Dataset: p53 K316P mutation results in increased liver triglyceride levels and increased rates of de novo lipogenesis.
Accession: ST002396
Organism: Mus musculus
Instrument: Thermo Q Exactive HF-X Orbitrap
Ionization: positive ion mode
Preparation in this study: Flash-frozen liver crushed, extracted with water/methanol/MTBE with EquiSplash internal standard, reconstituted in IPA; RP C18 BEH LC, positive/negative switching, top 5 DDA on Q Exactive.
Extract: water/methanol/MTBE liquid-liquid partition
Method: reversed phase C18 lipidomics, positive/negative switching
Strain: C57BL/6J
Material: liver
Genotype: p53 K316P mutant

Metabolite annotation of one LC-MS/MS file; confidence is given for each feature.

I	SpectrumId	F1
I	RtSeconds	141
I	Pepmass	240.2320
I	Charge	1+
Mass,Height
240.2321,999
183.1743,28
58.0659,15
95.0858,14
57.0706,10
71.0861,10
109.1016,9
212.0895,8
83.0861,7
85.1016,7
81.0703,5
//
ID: The ion is C15H30NO+.
Annotated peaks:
m/z 57.0706 C4H9+
m/z 58.0659 C3H8N+
m/z 71.0861 C5H11+
m/z 81.0703 C6H9+
m/z 83.0861 C6H11+
m/z 85.1016 C6H13+
m/z 95.0858 C7H11+
m/z 109.1016 C8H13+
m/z 183.1743 C12H23O+ (loss of C3H7N)
m/z 240.2321 C15H30NO+ (precursor)

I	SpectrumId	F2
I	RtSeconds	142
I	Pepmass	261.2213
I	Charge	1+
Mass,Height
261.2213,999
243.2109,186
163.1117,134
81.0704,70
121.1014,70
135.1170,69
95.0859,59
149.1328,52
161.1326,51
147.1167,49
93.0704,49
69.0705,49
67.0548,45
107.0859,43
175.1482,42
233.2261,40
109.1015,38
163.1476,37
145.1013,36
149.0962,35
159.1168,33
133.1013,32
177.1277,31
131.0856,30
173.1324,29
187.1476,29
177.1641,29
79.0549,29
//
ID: The ion is C18H29O+.
Annotated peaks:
m/z 67.0548 C5H7+
m/z 69.0705 C5H9+
m/z 79.0549 C6H7+
m/z 81.0704 C6H9+
m/z 93.0704 C7H9+
m/z 95.0859 C7H11+
m/z 107.0859 C8H11+
m/z 109.1015 C8H13+
m/z 121.1014 C9H13+
m/z 131.0856 C10H11+
m/z 133.1013 C10H13+
m/z 135.1170 C10H15+
m/z 145.1013 C11H13+
m/z 147.1167 C11H15+
m/z 149.0962 C10H13O+
m/z 149.1328 C11H17+
m/z 159.1168 C12H15+
m/z 161.1326 C12H17+
m/z 163.1117 C11H15O+ (loss of C7H14)
m/z 173.1324 C13H17+ (loss of C5H12O)
m/z 175.1482 C13H19+ (loss of C5H10O)
m/z 177.1277 C12H17O+ (loss of C6H12)
m/z 177.1641 C13H21+ (loss of C5H8O)
m/z 243.2109 C18H27+ (loss of H2O)
m/z 261.2213 C18H29O+ (precursor)

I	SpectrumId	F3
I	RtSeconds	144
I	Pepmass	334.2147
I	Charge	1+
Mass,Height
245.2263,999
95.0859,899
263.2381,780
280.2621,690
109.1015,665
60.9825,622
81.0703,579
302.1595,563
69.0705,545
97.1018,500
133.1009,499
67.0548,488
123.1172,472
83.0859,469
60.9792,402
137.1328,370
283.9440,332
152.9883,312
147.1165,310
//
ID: The ion is C18H33KNO2+. This ion alone may not settle the call.
Annotated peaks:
m/z 67.0548 C5H7+
m/z 69.0705 C5H9+
m/z 81.0703 C6H9+
m/z 83.0859 C6H11+
m/z 95.0859 C7H11+
m/z 97.1018 C7H13+
m/z 109.1015 C8H13+
m/z 123.1172 C9H15+
m/z 133.1009 C10H13+
m/z 137.1328 C10H17+
m/z 147.1165 C11H15+
m/z 245.2263 C18H29+ (loss of H4KNO2)
m/z 263.2381 C18H31O+ (loss of H2KNO)

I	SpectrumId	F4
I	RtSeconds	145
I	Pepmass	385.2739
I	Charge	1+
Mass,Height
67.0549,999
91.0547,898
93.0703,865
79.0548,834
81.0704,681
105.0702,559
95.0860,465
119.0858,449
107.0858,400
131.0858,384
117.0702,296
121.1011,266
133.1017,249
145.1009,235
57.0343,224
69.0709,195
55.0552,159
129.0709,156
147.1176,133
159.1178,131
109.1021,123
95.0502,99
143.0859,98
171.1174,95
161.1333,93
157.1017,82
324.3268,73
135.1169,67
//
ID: Not annotated.

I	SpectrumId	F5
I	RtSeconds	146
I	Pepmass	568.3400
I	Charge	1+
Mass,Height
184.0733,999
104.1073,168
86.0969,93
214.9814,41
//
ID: lysophosphatidylcholine; LPC 22:6; C30H50NO7P; [M+H]+. The chain is known only by its carbons and double bonds.
Annotated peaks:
m/z 86.0969 C5H12N+
m/z 104.1073 C5H14NO+
m/z 184.0733 C5H15NO4P+

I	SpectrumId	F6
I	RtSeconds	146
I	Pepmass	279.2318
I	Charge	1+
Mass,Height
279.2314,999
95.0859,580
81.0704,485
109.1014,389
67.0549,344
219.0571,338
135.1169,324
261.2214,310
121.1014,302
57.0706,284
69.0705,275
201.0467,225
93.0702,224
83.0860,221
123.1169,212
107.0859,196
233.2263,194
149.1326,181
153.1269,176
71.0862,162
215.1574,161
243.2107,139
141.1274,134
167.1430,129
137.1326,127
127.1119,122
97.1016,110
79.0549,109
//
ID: The ion is C18H31O2+. Class: Fatty Acyls.
Annotated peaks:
m/z 57.0706 C4H9+
m/z 67.0549 C5H7+
m/z 69.0705 C5H9+
m/z 71.0862 C5H11+
m/z 79.0549 C6H7+
m/z 81.0704 C6H9+
m/z 83.0860 C6H11+
m/z 93.0702 C7H9+
m/z 95.0859 C7H11+
m/z 97.1016 C7H13+
m/z 107.0859 C8H11+
m/z 109.1014 C8H13+
m/z 121.1014 C9H13+
m/z 123.1169 C9H15+
m/z 127.1119 C8H15O+
m/z 135.1169 C10H15+
m/z 137.1326 C10H17+
m/z 141.1274 C9H17O+
m/z 149.1326 C11H17+
m/z 167.1430 C11H19O+
m/z 233.2263 C17H29+ (loss of CH2O2)
m/z 243.2107 C18H27+ (loss of 2 H2O)
m/z 261.2214 C18H29O+ (loss of H2O)
m/z 279.2314 C18H31O2+ (precursor)

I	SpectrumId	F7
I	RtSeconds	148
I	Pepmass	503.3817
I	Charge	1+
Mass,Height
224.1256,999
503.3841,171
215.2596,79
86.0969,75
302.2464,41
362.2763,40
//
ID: Unknown.

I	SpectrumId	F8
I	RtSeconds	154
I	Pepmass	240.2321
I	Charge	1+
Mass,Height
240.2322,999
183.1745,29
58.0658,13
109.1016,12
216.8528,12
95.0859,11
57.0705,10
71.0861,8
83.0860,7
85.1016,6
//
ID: The ion is C15H30NO+.
Annotated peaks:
m/z 57.0705 C4H9+
m/z 58.0658 C3H8N+
m/z 71.0861 C5H11+
m/z 83.0860 C6H11+
m/z 85.1016 C6H13+
m/z 95.0859 C7H11+
m/z 109.1016 C8H13+
m/z 183.1745 C12H23O+ (loss of C3H7N)
m/z 240.2322 C15H30NO+ (precursor)
